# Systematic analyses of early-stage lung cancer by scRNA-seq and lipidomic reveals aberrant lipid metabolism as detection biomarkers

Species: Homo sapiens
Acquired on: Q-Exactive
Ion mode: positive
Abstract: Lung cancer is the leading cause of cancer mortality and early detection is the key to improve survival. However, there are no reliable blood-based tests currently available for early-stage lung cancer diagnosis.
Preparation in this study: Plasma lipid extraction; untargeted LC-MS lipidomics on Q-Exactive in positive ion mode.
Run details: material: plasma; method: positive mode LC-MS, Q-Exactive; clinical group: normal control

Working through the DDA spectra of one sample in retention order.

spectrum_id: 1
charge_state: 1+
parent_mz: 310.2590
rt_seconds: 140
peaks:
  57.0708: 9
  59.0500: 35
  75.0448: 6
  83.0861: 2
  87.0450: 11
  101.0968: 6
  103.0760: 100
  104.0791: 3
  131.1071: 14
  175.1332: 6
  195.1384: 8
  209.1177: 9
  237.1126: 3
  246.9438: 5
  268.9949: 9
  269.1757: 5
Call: Ion C15H36NO5+, likely [M+NH4]+ of C15H32O5; structure open. Class: Organooxygen compounds.
Assigned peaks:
  131.1071: C7H15O2+
  103.0760: C5H11O2+
  101.0968: C6H13O+
  87.0450: C4H7O2+
  75.0448: C3H7O2+
  59.0500: C3H7O+
  57.0708: C4H9+
Structure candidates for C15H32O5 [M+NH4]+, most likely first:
  CCCCOCCOCCOCOCCOCCCC (in silico) 19%
  not listed 81%

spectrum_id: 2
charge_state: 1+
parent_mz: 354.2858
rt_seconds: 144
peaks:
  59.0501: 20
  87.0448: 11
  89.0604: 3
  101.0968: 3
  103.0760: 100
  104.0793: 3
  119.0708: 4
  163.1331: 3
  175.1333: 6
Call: Ion C17H40NO6+, likely [M+NH4]+ of C17H36O6; structure open. Class: Organooxygen compounds.
Assigned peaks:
  175.1333: C9H19O3+
  103.0760: C5H11O2+
  87.0448: C4H7O2+
  59.0501: C3H7O+
Structure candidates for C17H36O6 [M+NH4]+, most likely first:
  CCCCOCCOCCOCOCCOCCOCCCC 42%
  not listed 58%

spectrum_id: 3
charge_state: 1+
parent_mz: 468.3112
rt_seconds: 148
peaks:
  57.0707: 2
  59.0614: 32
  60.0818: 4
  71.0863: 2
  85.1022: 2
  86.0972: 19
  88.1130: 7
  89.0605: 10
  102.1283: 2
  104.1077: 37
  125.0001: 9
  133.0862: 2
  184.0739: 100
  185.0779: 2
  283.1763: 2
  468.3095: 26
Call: Level 3: LPC 14:0 | C22H46NO7P | [M+H]+.
Assigned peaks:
  468.3095: C22H47NO7P+ (precursor)
  184.0739: C5H15NO4P+
  125.0001: C2H6O4P+
  104.1077: C5H14NO+
  89.0605: C4H9O2+
  88.1130: C5H14N+
  86.0972: C5H12N+
  60.0818: C3H10N+

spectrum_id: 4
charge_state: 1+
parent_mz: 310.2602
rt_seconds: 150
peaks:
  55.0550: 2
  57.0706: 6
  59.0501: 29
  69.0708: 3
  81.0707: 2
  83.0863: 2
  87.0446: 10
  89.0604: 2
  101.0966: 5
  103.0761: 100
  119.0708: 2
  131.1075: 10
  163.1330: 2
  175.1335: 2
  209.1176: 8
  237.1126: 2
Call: Ion C15H36NO5+, likely [M+NH4]+ of C15H32O5; structure open. Class: Organooxygen compounds.
Assigned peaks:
  131.1075: C7H15O2+
  103.0761: C5H11O2+
  101.0966: C6H13O+
  87.0446: C4H7O2+
  59.0501: C3H7O+
  57.0706: C4H9+
Structure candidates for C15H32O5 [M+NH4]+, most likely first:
  CCCCOCCOCCOCOCCOCCCC (in silico) 19%
  not listed 81%

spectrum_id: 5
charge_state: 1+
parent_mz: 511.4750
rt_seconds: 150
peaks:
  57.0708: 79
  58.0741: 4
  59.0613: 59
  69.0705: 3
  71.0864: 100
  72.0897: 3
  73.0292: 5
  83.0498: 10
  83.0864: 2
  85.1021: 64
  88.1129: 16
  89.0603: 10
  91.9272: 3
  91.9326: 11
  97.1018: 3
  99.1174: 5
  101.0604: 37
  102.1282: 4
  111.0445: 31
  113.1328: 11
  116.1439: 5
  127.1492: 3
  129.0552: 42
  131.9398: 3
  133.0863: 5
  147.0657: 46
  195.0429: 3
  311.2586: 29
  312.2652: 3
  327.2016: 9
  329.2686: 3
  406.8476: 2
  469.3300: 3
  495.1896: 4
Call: Ion formula C32H63O4+; adduct and structure open. Class: Fatty Acyls.
Assigned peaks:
  311.2586: C19H35O3+
  147.0657: C6H11O4+
  129.0552: C6H9O3+
  113.1328: C8H17+
  111.0445: C6H7O2+
  101.0604: C5H9O2+
  99.1174: C7H15+
  85.1021: C6H13+
  83.0498: C5H7O+
  73.0292: C3H5O2+
  71.0864: C5H11+
  57.0708: C4H9+

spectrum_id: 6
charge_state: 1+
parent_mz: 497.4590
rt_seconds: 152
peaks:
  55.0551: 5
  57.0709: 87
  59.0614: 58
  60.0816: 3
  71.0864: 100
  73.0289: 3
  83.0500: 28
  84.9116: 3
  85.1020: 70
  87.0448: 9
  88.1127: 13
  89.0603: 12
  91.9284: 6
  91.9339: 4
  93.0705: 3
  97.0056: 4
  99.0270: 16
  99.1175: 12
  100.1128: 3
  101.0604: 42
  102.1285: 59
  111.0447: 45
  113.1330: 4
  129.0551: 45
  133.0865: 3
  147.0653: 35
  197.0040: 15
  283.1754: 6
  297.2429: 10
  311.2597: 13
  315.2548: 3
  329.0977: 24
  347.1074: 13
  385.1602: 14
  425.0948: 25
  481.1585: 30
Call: Ion formula C31H61O4+; adduct and structure open.
Assigned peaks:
  311.2597: C19H35O3+
  297.2429: C18H33O3+
  147.0653: C6H11O4+
  129.0551: C6H9O3+
  113.1330: C8H17+
  111.0447: C6H7O2+
  101.0604: C5H9O2+
  99.1175: C7H15+
  87.0448: C4H7O2+
  85.1020: C6H13+
  83.0500: C5H7O+
  71.0864: C5H11+
  57.0709: C4H9+
  55.0551: C4H7+

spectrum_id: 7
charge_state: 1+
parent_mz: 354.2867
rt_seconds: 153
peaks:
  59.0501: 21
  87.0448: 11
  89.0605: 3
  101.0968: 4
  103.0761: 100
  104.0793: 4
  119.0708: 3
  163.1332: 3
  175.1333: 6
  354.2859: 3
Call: Ion C17H40NO6+, likely [M+NH4]+ of C17H36O6; structure open. Class: Organooxygen compounds.
Assigned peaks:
  354.2859: C17H40NO6+ (precursor)
  175.1333: C9H19O3+
  103.0761: C5H11O2+
  87.0448: C4H7O2+
  59.0501: C3H7O+
Structure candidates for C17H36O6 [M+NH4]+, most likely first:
  CCCCOCCOCCOCOCCOCCOCCCC 42%
  not listed 58%

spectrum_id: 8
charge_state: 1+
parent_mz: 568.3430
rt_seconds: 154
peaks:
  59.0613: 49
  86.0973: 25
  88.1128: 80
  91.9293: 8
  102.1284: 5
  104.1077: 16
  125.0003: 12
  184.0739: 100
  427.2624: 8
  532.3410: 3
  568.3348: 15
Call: LPC 22:6, C30H50NO7P, [M+H]+; lysophosphatidylcholine by its class-specific fragments.
Assigned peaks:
  427.2624: C23H40O5P+
  184.0739: C5H15NO4P+
  125.0003: C2H6O4P+
  104.1077: C5H14NO+
  102.1284: C6H16N+
  88.1128: C5H14N+
  86.0973: C5H12N+

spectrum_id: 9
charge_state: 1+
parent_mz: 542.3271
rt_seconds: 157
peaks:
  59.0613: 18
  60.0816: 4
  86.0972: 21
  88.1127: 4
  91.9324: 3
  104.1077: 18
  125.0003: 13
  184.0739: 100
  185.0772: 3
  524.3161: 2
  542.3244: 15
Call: LPC 20:5, C28H48NO7P, [M+H]+; lysophosphatidylcholine by its class-specific fragments.
Assigned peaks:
  542.3244: C28H49NO7P+ (precursor)
  184.0739: C5H15NO4P+
  125.0003: C2H6O4P+
  104.1077: C5H14NO+
  88.1127: C5H14N+
  86.0972: C5H12N+

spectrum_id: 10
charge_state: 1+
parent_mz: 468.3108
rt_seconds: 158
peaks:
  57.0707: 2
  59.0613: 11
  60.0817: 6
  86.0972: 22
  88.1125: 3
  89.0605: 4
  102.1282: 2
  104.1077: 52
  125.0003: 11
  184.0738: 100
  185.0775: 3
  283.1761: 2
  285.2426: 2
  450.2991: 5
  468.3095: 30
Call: LPC 14:0, C22H46NO7P, [M+H]+; lysophosphatidylcholine by its class-specific fragments.
Assigned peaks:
  468.3095: C22H47NO7P+ (precursor)
  450.2991: C22H45NO6P+
  184.0738: C5H15NO4P+
  125.0003: C2H6O4P+
  104.1077: C5H14NO+
  89.0605: C4H9O2+
  86.0972: C5H12N+
  60.0817: C3H10N+

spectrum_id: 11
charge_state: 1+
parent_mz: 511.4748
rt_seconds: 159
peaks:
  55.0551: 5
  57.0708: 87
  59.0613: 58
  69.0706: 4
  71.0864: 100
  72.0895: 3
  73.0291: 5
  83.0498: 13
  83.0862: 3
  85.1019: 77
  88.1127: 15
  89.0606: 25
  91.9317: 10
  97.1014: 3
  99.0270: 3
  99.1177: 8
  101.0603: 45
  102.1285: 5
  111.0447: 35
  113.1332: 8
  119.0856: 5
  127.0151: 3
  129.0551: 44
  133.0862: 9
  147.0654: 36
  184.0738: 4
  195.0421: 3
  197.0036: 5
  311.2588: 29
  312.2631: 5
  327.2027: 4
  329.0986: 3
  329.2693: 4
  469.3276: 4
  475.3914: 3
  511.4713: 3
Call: Ion formula C32H63O4+; adduct and structure open. Class: Fatty Acyls.
Assigned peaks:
  511.4713: C32H63O4+ (precursor)
  329.2693: C19H37O4+
  311.2588: C19H35O3+
  147.0654: C6H11O4+
  129.0551: C6H9O3+
  119.0856: C9H11+
  113.1332: C8H17+
  111.0447: C6H7O2+
  101.0603: C5H9O2+
  99.1177: C7H15+
  85.1019: C6H13+
  83.0498: C5H7O+
  73.0291: C3H5O2+
  71.0864: C5H11+
  57.0708: C4H9+
  55.0551: C4H7+

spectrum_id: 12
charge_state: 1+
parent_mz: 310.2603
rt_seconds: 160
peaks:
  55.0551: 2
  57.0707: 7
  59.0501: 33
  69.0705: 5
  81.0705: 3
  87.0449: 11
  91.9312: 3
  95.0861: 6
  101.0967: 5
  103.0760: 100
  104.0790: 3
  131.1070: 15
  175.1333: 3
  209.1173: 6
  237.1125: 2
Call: Ion C15H36NO5+, likely [M+NH4]+ of C15H32O5; structure open. Class: Organooxygen compounds.
Assigned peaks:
  131.1070: C7H15O2+
  103.0760: C5H11O2+
  101.0967: C6H13O+
  95.0861: C7H11+
  87.0449: C4H7O2+
  69.0705: C5H9+
  59.0501: C3H7O+
  57.0707: C4H9+
Structure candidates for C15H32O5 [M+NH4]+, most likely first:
  CCCCOCCOCCOCOCCOCCCC (in silico) 19%
  not listed 81%

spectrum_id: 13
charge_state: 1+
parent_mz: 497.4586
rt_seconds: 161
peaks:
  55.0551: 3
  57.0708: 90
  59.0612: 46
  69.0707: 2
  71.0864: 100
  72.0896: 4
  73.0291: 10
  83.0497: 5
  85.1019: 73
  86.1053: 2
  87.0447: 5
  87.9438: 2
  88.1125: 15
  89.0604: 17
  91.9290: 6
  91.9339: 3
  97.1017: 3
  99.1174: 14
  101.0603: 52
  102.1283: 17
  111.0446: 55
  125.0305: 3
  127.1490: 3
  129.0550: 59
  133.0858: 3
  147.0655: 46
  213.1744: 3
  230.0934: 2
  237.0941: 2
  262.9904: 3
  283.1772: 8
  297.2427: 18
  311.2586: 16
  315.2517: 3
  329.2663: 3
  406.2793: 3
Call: Ion formula C31H61O4+; adduct and structure open. Class: Fatty Acyls.
Assigned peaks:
  311.2586: C19H35O3+
  297.2427: C18H33O3+
  147.0655: C6H11O4+
  129.0550: C6H9O3+
  111.0446: C6H7O2+
  101.0603: C5H9O2+
  99.1174: C7H15+
  87.0447: C4H7O2+
  85.1019: C6H13+
  83.0497: C5H7O+
  73.0291: C3H5O2+
  71.0864: C5H11+
  57.0708: C4H9+

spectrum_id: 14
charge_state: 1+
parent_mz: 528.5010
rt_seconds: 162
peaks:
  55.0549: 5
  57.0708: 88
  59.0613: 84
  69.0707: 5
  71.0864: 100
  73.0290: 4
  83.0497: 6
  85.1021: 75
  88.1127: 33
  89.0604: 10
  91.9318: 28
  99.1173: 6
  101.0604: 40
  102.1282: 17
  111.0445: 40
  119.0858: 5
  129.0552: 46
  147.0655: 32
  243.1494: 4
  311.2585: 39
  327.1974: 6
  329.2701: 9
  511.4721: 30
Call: Ion formula C32H66NO4+; adduct and structure open. Class: Fatty Acyls.
Assigned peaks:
  511.4721: C32H63O4+
  329.2701: C19H37O4+
  147.0655: C6H11O4+
  129.0552: C6H9O3+
  119.0858: C9H11+
  111.0445: C6H7O2+
  101.0604: C5H9O2+
  99.1173: C7H15+
  85.1021: C6H13+
  83.0497: C5H7O+
  73.0290: C3H5O2+
  71.0864: C5H11+
  69.0707: C5H9+
  57.0708: C4H9+
  55.0549: C4H7+

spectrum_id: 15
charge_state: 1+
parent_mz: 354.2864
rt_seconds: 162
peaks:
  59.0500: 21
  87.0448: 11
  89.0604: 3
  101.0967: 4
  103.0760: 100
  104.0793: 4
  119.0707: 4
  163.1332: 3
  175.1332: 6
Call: Ion C17H40NO6+, likely [M+NH4]+ of C17H36O6; structure open. Class: Organooxygen compounds.
Assigned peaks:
  175.1332: C9H19O3+
  103.0760: C5H11O2+
  87.0448: C4H7O2+
  59.0500: C3H7O+
Structure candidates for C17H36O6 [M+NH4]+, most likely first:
  CCCCOCCOCCOCOCCOCCOCCCC 42%
  not listed 58%

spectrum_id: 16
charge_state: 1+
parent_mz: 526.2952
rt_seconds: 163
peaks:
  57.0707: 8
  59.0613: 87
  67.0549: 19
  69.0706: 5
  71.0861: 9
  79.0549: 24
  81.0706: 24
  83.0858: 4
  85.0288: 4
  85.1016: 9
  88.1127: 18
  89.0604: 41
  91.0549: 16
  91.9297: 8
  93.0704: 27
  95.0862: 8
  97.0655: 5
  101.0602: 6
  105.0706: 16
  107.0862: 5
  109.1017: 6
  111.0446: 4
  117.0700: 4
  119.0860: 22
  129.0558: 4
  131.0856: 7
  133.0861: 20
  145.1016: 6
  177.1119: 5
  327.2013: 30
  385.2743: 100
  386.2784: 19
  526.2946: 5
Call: [M+H]+ of LPE 22:6, C27H44NO7P (rule-based lipid annotation).
Assigned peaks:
  526.2946: C27H45NO7P+ (precursor)
  327.2013: C24H25N+•
  145.1016: C11H13+
  131.0856: C10H11+
  119.0860: C9H11+
  109.1017: C8H13+
  107.0862: C8H11+
  105.0706: C8H9+
  101.0602: C5H9O2+
  97.0655: C6H9O+
  95.0862: C7H11+
  93.0704: C7H9+
  91.0549: C7H7+
  88.1127: C5H14N+
  85.1016: C6H13+
  81.0706: C6H9+
  79.0549: C6H7+
  71.0861: C5H11+
  69.0706: C5H9+
  67.0549: C5H7+
  57.0707: C4H9+

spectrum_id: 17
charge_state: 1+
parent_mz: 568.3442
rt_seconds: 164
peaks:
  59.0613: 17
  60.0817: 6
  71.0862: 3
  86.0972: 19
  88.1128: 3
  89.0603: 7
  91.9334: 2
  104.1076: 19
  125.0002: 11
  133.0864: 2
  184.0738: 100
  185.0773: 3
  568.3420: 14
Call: Ion formula C30H51NO7P+; adduct and structure open. Class: Glycerophospholipids.
Assigned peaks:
  568.3420: C30H51NO7P+ (precursor)
  184.0738: C5H15NO4P+
  125.0002: C2H6O4P+
  104.1076: C5H14NO+
  86.0972: C5H12N+
  60.0817: C3H10N+

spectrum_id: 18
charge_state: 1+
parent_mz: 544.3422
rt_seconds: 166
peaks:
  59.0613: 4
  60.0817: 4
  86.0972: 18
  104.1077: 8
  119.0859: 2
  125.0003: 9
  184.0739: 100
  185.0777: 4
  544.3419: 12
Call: Lipid: LPC 20:4 (C28H50NO7P, [M+H]+).
Assigned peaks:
  544.3419: C28H51NO7P+ (precursor)
  184.0739: C5H15NO4P+
  125.0003: C2H6O4P+
  104.1077: C5H14NO+
  86.0972: C5H12N+
